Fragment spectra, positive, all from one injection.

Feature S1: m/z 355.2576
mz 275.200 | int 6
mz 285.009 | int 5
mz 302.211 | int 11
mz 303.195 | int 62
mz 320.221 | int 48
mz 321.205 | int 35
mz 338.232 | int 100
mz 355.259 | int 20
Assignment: Ion formula probably C19H35N2O4+. (p = 0.54). tR 5.6 min.
Peak formulas, by exact mass: 355.259 C19H35N2O4+ precursor; 338.232 C19H32NO4+ (loss of NH3); 320.221 C19H30NO3+ (loss of H2O + NH3); 302.211 C19H28NO2+ (loss of 2 H2O + NH3); 275.200 C18H27O2+ (loss of CH8N2O2)

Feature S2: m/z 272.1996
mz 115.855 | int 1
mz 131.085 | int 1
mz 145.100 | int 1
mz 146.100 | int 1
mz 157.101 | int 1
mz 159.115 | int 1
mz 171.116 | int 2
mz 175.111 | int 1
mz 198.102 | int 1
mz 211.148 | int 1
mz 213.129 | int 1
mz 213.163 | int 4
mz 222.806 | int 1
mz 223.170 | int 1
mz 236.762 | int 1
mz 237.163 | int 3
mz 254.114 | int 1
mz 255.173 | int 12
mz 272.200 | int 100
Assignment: Ion formula C18H26NO+; adduct and structure open. (p = 0.98). tR 5.0 min.
Peak formulas, by exact mass: 272.200 C18H26NO+ precursor; 255.173 C18H23O+ (loss of NH3); 237.163 C18H21+ (loss of H2O + NH3); 213.163 C16H21+ (loss of C2H5NO); 211.148 C16H19+ (loss of C2H7NO); 175.111 C12H15O+ (loss of C6H11N); 171.116 C13H15+; 157.101 C12H13+; 131.085 C10H11+

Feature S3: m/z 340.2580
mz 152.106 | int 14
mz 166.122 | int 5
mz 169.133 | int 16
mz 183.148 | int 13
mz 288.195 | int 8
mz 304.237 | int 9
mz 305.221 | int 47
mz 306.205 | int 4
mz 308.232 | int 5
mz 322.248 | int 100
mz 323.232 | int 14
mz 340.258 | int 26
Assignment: Ion C18H34N3O3+, likely [M+H]+ of C18H33N3O3; structure open. (p = 0.77). tR 4.2 min.
Peak formulas, by exact mass: 340.258 C18H34N3O3+ precursor; 323.232 C18H31N2O3+ (loss of NH3); 322.248 C18H32N3O2+ (loss of H2O); 308.232 C17H30N3O2+ (loss of CH4O); 305.221 C18H29N2O2+ (loss of H2O + NH3); 304.237 C18H30N3O+ (loss of 2 H2O); 183.148 C10H19N2O+; 169.133 C9H17N2O+; 166.122 C10H16NO+; 152.106 C9H14NO+

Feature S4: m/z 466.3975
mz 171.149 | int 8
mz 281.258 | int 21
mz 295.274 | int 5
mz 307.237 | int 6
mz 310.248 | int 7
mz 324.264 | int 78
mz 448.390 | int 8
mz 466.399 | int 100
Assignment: Formula C27H51N3O3 ([M+H]+), rings plus double bonds: 4. No structure assigned. tR 8.4 min.
Peak formulas, by exact mass: 466.399 C27H52N3O3+ precursor; 448.390 C27H50N3O2+ (loss of H2O); 324.264 C18H34N3O2+; 310.248 C17H32N3O2+; 307.237 C18H31N2O2+; 295.274 C18H35N2O+; 281.258 C17H33N2O+; 171.149 C9H19N2O+

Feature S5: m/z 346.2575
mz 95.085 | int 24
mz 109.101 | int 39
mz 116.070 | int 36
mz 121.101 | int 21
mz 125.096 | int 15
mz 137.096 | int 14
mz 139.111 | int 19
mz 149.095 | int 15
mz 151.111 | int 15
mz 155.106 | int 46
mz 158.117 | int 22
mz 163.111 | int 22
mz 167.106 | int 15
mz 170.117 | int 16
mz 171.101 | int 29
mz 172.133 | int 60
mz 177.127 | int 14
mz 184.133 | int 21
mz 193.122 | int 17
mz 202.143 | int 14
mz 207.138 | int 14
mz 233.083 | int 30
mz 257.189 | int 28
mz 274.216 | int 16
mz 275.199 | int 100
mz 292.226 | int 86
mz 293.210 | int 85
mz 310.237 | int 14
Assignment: Ion C18H36NO5+, likely [M+H]+ of C18H35NO5; structure open. (p = 0.70). tR 4.2 min.
Peak formulas, by exact mass: 310.237 C18H32NO3+ (loss of 2 H2O); 293.210 C18H29O3+ (loss of 2 H2O + NH3); 292.226 C18H30NO2+ (loss of 3 H2O); 275.199 C18H27O2+ (loss of H9NO3); 274.216 C18H28NO+ (loss of H8O4); 257.189 C18H25O+ (loss of H11NO4); 202.143 C10H20NO3+; 184.133 C10H18NO2+; 177.127 C12H17O+; 172.133 C9H18NO2+; 171.101 C9H15O3+; 170.117 C9H16NO2+; 167.106 C10H15O2+; 163.111 C11H15O+; 158.117 C8H16NO2+; 155.106 C9H15O2+; 151.111 C10H15O+; 149.095 C10H13O+; 139.111 C9H15O+; 137.096 C9H13O+; 125.096 C8H13O+; 121.101 C9H13+; 116.070 C5H10NO2+; 109.101 C8H13+; 95.085 C7H11+

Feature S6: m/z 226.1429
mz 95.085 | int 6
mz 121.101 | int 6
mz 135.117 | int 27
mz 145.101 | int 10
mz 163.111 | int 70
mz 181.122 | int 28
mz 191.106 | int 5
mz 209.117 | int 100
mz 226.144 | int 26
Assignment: Ion formula C12H20NO3+; adduct and structure open. (p = 1.00). tR 4.3 min.
Peak formulas, by exact mass: 226.144 C12H20NO3+ precursor; 209.117 C12H17O3+ (loss of NH3); 191.106 C12H15O2+ (loss of H2O + NH3); 181.122 C11H17O2+ (loss of CH3NO); 163.111 C11H15O+ (loss of CH5NO2); 145.101 C11H13+ (loss of CH7NO3); 135.117 C10H15+ (loss of C2H5NO3); 121.101 C9H13+; 95.085 C7H11+

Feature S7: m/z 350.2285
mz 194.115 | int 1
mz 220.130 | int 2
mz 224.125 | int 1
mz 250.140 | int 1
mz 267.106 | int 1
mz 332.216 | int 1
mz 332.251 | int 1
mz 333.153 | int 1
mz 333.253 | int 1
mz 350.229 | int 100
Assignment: Ion formula C18H33NNaO4+; adduct and structure open. Another ion of the same compound would help confirm this. (p = 0.97). tR 4.8 min.
Peak formulas, by exact mass: 350.229 C18H33NNaO4+ precursor; 250.140 C12H21NNaO3+; 224.125 C10H19NNaO3+; 220.130 C11H19NNaO2+; 194.115 C9H17NNaO2+

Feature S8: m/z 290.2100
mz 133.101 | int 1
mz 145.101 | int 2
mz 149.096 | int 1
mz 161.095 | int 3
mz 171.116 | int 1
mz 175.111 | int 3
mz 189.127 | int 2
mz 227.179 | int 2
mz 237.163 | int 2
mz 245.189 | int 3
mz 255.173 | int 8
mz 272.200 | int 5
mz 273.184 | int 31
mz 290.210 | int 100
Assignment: Ion formula C18H28NO2+; adduct and structure open. (p = 1.00). tR 4.5 min.
Peak formulas, by exact mass: 290.210 C18H28NO2+ precursor; 273.184 C18H25O2+ (loss of NH3); 272.200 C18H26NO+ (loss of H2O); 255.173 C18H23O+ (loss of H2O + NH3); 245.189 C17H25O+ (loss of CH3NO); 237.163 C18H21+ (loss of 2 H2O + NH3); 227.179 C17H23+ (loss of CH5NO2); 189.127 C13H17O+; 175.111 C12H15O+; 171.116 C13H15+; 161.095 C11H13O+; 149.096 C10H13O+; 145.101 C11H13+; 133.101 C10H13+

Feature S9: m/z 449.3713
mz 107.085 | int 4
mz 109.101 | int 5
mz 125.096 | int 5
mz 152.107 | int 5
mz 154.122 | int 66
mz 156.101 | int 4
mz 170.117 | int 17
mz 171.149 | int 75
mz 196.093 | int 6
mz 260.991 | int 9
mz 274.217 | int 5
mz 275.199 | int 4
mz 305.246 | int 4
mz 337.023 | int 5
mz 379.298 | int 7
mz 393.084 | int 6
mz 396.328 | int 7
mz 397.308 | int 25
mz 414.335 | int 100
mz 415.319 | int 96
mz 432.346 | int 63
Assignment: Ion formula probably C27H49N2O3+. (p = 0.81). tR 12.2 min.
Peak formulas, by exact mass: 432.346 C27H46NO3+ (loss of NH3); 414.335 C27H44NO2+ (loss of H2O + NH3); 305.246 C20H33O2+; 275.199 C18H27O2+; 274.217 C18H28NO+; 171.149 C9H19N2O+; 170.117 C9H16NO2+; 156.101 C8H14NO2+; 154.122 C9H16NO+; 152.107 C9H14NO+; 125.096 C8H13O+; 109.101 C8H13+; 107.085 C8H11+

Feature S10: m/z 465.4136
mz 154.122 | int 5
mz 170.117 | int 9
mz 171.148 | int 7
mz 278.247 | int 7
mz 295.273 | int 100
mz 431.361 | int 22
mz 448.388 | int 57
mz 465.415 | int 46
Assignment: Ion C27H53N4O2+, likely [M+H]+ of C27H52N4O2; structure open. (p = 0.78). tR 8.9 min.
Peak formulas, by exact mass: 465.415 C27H53N4O2+ precursor; 448.388 C27H50N3O2+ (loss of NH3); 295.273 C18H35N2O+; 278.247 C18H32NO+; 171.148 C9H19N2O+; 170.117 C9H16NO2+; 154.122 C9H16NO+

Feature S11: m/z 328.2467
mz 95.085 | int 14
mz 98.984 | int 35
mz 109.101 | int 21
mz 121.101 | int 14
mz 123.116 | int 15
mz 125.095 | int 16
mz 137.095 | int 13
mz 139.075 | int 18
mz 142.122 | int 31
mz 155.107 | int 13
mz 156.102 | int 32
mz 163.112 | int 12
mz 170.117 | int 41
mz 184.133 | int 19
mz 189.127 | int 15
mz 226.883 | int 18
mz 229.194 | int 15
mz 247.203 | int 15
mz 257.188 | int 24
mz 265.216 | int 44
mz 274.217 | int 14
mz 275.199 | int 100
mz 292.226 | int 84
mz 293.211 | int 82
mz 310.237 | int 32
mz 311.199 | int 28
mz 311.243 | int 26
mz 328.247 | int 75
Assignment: Ion formula C18H34NO4+; adduct and structure open. (p = 0.98). tR 7.2 min.
Peak formulas, by exact mass: 328.247 C18H34NO4+ precursor; 310.237 C18H32NO3+ (loss of H2O); 293.211 C18H29O3+ (loss of H2O + NH3); 292.226 C18H30NO2+ (loss of 2 H2O); 275.199 C18H27O2+ (loss of 2 H2O + NH3); 274.217 C18H28NO+ (loss of 3 H2O); 265.216 C17H29O2+ (loss of CH5NO2); 229.194 C17H25+ (loss of CH9NO4); 184.133 C10H18NO2+; 170.117 C9H16NO2+; 156.102 C8H14NO2+; 155.107 C9H15O2+; 142.122 C8H16NO+; 139.075 C8H11O2+; 137.095 C9H13O+; 123.116 C9H15+; 121.101 C9H13+; 109.101 C8H13+; 95.085 C7H11+

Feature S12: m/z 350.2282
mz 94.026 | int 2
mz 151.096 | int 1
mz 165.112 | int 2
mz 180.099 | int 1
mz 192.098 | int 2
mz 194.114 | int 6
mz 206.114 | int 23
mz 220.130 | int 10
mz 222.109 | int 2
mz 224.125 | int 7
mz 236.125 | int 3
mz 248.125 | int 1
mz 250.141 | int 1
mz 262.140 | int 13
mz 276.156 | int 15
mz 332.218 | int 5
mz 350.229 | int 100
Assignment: Ion C18H33NNaO4+, likely [M+Na]+ of C18H33NO4; structure open. (p = 0.97). tR 7.7 min.
Peak formulas, by exact mass: 350.229 C18H33NNaO4+ precursor; 332.218 C18H31NNaO3+ (loss of H2O); 276.156 C14H23NNaO3+ (loss of C4H10O); 262.140 C13H21NNaO3+ (loss of C5H12O); 250.141 C12H21NNaO3+; 248.125 C12H19NNaO3+; 236.125 C11H19NNaO3+; 224.125 C10H19NNaO3+; 222.109 C10H17NNaO3+; 220.130 C11H19NNaO2+; 206.114 C10H17NNaO2+; 194.114 C9H17NNaO2+; 192.098 C9H15NNaO2+; 180.099 C8H15NNaO2+; 165.112 C7H17O4+; 151.096 C6H15O4+; 94.026 C3H5NNaO+

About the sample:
Organism: Mus musculus
MS platform: LTQ Orbitrap Velos
Preparation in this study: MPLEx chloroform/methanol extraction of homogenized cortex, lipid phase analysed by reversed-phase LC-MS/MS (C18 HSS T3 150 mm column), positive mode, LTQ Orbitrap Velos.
Sample metadata: strain: C57BL/6J; method: LC-MS/MS lipidomics, positive mode, C18 150 mm; treatment: mock (PBS); extract: MPLEx chloroform/methanol, lipid phase; time: 6 days; material: brain cortex
Project: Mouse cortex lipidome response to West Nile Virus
